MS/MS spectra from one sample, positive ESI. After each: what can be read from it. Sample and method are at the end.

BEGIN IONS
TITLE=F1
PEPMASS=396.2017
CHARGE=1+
361.1657 100 C20H25O6+ (loss of H2O + NH3)
379.1762 77 C20H27O7+ (loss of NH3)
315.1592 49 C19H23O4+ (loss of CH7NO3)
343.1551 47 C20H23O5+ (loss of 2 H2O + NH3)
333.1706 40 C19H25O5+ (loss of CH5NO2)
301.1436 21 C18H21O4+ (loss of C2H9NO3)
269.1543 20 C18H21O2+ (loss of C2H9NO5)
287.1632 20
297.1486 19 C19H21O3+ (loss of CH9NO4)
319.1538 19 C18H23O5+ (loss of C2H7NO2)
END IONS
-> C20H30NO7+; most likely C20H26O7 as [M+NH4]+. No structure assigned. Confidence 0.97. Elutes at 6.6 min.

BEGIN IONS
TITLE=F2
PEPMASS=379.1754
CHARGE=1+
379.1758 100 C20H27O7+ precursor
361.1656 34 C20H25O6+ (loss of H2O)
315.1593 28 C19H23O4+ (loss of CH2O2 + H2O)
343.1536 24 C20H23O5+ (loss of 2 H2O)
333.1692 23 C19H25O5+ (loss of CH2O2)
255.1385 20 C17H19O2+ (loss of C3H8O5)
297.1493 18 C19H21O3+ (loss of CH6O4)
301.1437 18 C18H21O4+ (loss of C2H6O3)
362.1670 16
171.1175 16 C13H15+
END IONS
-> C20H27O7+; most likely C20H26O7 as [M+H]+. No structure assigned. Confidence 0.91. Elutes at 6.7 min.

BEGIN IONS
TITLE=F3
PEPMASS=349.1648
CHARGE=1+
349.1642 100 C19H25O6+ precursor
331.1543 60 C19H23O5+ (loss of H2O)
285.1487 54 C18H21O3+ (loss of CH2O2 + H2O)
313.1431 39 C19H21O4+ (loss of 2 H2O)
257.1534 37 C17H21O2+ (loss of C2H4O4)
243.1386 35 C16H19O2+ (loss of C3H6O4)
303.1593 34 C18H23O4+ (loss of CH2O2)
267.1389 23 C18H19O2+ (loss of CH6O4)
289.1436 23 C17H21O4+ (loss of C2H4O2)
157.1018 23 C12H13+ (loss of C7H12O6)
END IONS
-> C19H25O6+; most likely C19H24O6 as [M+H]+. No structure assigned. Confidence 0.87. Elutes at 6.7 min.

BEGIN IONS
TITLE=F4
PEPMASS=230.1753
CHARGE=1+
195.1382 100 C12H19O2+ (loss of H2O + NH3)
137.0962 40 C9H13O+ (loss of C3H11NO2)
177.1275 40 C12H17O+ (loss of 2 H2O + NH3)
121.1013 31 C9H13+ (loss of C3H11NO3)
149.1327 24 C11H17+ (loss of CH7NO3)
213.1490 12 C12H21O3+ (loss of NH3)
119.0857 8 C9H11+ (loss of C3H13NO3)
111.0806 8 C7H11O+ (loss of C5H13NO2)
109.1012 7 C8H13+ (loss of C4H11NO3)
135.1169 6 C10H15+ (loss of C2H9NO3)
END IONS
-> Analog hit: 2-((1S)-1-Hydroxypentyl)-4-methoxy-2,3-dihydropyran-6-one | CCCCC(O)C1CC(OC)=CC(=O)O1 | [M+NH4]+ | delta -1.9793 | +CH2 -O. So [M+NH4]+ of C12H20O3. The link is tentative. Elutes at 6.8 min.

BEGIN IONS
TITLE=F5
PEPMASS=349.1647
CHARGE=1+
349.1641 100 C19H25O6+ precursor
331.1540 58 C19H23O5+ (loss of H2O)
285.1488 50 C18H21O3+ (loss of CH2O2 + H2O)
303.1597 44 C18H23O4+ (loss of CH2O2)
257.1544 36 C17H21O2+ (loss of C2H4O4)
331.1911 36
243.1383 30 C16H19O2+ (loss of C3H6O4)
187.1121 27 C13H15O+ (loss of C6H10O5)
225.1274 25 C16H17O+ (loss of C3H8O5)
171.1172 25 C13H15+ (loss of C6H10O6)
END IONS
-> C19H25O6+; most likely C19H24O6 as [M+H]+. No structure assigned. Confidence 0.86. Elutes at 6.8 min.

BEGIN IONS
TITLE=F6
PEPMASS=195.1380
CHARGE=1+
137.0963 100 C9H13O+ (loss of C3H6O)
121.1013 82 C9H13+ (loss of C3H6O2)
195.1384 33 C12H19O2+ precursor
177.1276 29 C12H17O+ (loss of H2O)
149.1327 22 C11H17+ (loss of CH2O2)
119.0857 22 C9H11+ (loss of C3H8O2)
107.0857 16 C8H11+ (loss of C4H8O2)
135.1170 16 C10H15+ (loss of C2H4O2)
111.0806 14 C7H11O+ (loss of C5H8O)
93.0701 13 C7H9+ (loss of C5H10O2)
END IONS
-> Composition C12H19O2+; not identified further. Confidence 1.00. Elutes at 6.9 min.
Chance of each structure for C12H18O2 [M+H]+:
- 3,4,4-trimethyl-5-(2-oxopropyl)cyclohex-2-en-1-one, CC(=O)CC1CC(=O)C=C(C)C1(C)C, p=0.11
- 7,7-dimethyl-1-(2-oxopropyl)bicyclo[2.2.1]heptan-2-one, CC(=O)CC12CCC(CC1=O)C2(C)C, p=0.07
- none of these, p=0.82

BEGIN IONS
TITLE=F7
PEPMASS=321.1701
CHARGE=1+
321.1703 100 C18H25O5+ precursor
123.0806 78 C8H11O+ (loss of C10H14O4)
303.1593 63 C18H23O4+ (loss of H2O)
285.1493 62 C18H21O3+ (loss of 2 H2O)
257.1541 53 C17H21O2+ (loss of CH2O2 + H2O)
261.1489 52 C16H21O3+ (loss of C2H4O2)
137.0965 50 C9H13O+ (loss of C9H12O4)
243.1379 45 C16H19O2+ (loss of C2H6O3)
201.1272 43 C14H17O+ (loss of C4H8O4)
275.1644 35 C17H23O3+ (loss of CH2O2)
END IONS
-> C18H25O5+; most likely C18H24O5 as [M+H]+. No structure assigned. Confidence 0.88. Elutes at 6.9 min.

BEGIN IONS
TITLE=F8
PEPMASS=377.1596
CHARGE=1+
377.1585 100 C20H25O7+ precursor
359.1493 51 C20H23O6+ (loss of H2O)
257.1178 20 C16H17O3+ (loss of C4H8O4)
313.1437 18 C19H21O4+ (loss of CH2O2 + H2O)
331.1549 17 C19H23O5+ (loss of CH2O2)
313.1799 17
303.1232 17 C17H19O5+ (loss of C3H6O2)
359.1862 17
171.1171 14 C13H15+
243.1022 14 C15H15O3+ (loss of C5H10O4)
END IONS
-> Composition C20H25O7+; not identified further. Confidence 1.00. Elutes at 6.9 min.

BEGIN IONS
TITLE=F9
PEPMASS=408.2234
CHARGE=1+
231.1230 100 C11H19O5+ (loss of C7H15NO4)
213.1124 58 C11H17O4+ (loss of C7H17NO5)
175.0968 42 C8H15O4+
217.1071 30 C10H17O5+ (loss of C8H17NO4)
373.1906 26
111.0442 23 C6H7O2+
83.0858 21 C6H11+
111.0806 19 C7H11O+
143.0705 14 C7H11O3+
157.0865 14 C8H13O3+
END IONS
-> C18H34NO9+; most likely C18H30O9 as [M+NH4]+. No structure assigned. Confidence 0.98. Elutes at 7.0 min.

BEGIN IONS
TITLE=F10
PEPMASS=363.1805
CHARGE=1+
363.1797 100 C20H27O6+ precursor
345.1709 42 C20H25O5+ (loss of H2O)
299.1650 33 C19H23O3+ (loss of CH2O2 + H2O)
317.1752 21 C19H25O4+ (loss of CH2O2)
271.1685 18 C18H23O2+ (loss of C2H4O4)
303.1611 16
327.1587 15 C20H23O4+ (loss of 2 H2O)
317.1383 15 C18H21O5+ (loss of C2H6O)
285.1492 15 C18H21O3+ (loss of C2H6O3)
257.1541 14 C17H21O2+ (loss of C3H6O4)
END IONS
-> C20H27O6+; most likely C20H26O6 as [M+H]+. No structure assigned. Confidence 0.84. Elutes at 7.2 min.

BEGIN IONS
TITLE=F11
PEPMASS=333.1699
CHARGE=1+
333.1696 100 C19H25O5+ precursor
315.1591 62 C19H23O4+ (loss of H2O)
287.1642 36 C18H23O3+ (loss of CH2O2)
269.1545 28 C18H21O2+ (loss of CH2O2 + H2O)
171.1169 21 C13H15+ (loss of C6H10O5)
213.1278 19 C15H17O+ (loss of C4H8O4)
273.1491 19 C17H21O3+ (loss of C2H4O2)
121.1014 18 C9H13+
227.1073 18 C15H15O2+ (loss of C4H10O3)
255.1381 18 C17H19O2+ (loss of C2H6O3)
END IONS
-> Composition C19H25O5+; not identified further. Confidence 1.00. Elutes at 7.2 min.

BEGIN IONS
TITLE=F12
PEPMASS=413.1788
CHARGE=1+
413.1806 100 C18H30NaO9+ precursor
211.0942 13 C9H16NaO4+
267.1203 12 C12H20NaO5+ (loss of C6H10O4)
225.0744 8 C9H14NaO5+ (loss of C9H16O4)
245.1387 3 C12H21O5+ (loss of C6H9NaO4)
203.0922 3 C9H15O5+
111.0439 3 C6H7O2+
169.0478 3 C6H10NaO4+
139.0755 2 C8H11O2+
189.1124 2 C9H17O4+
END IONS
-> C18H30NaO9+; most likely C18H30O9 as [M+Na]+. No structure assigned. Another ion of the same compound would help confirm this. Confidence 0.92. Elutes at 7.2 min.

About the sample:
Source given for the study: environmental samples
MS platform: Q Exactive
Study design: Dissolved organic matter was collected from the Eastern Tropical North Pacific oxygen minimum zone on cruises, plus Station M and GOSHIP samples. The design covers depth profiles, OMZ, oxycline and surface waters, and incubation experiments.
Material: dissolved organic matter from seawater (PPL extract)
Extract: solid phase extraction (PPL), methanol
Method: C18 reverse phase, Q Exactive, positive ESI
Project: Lab ETNP 2017 and 2018
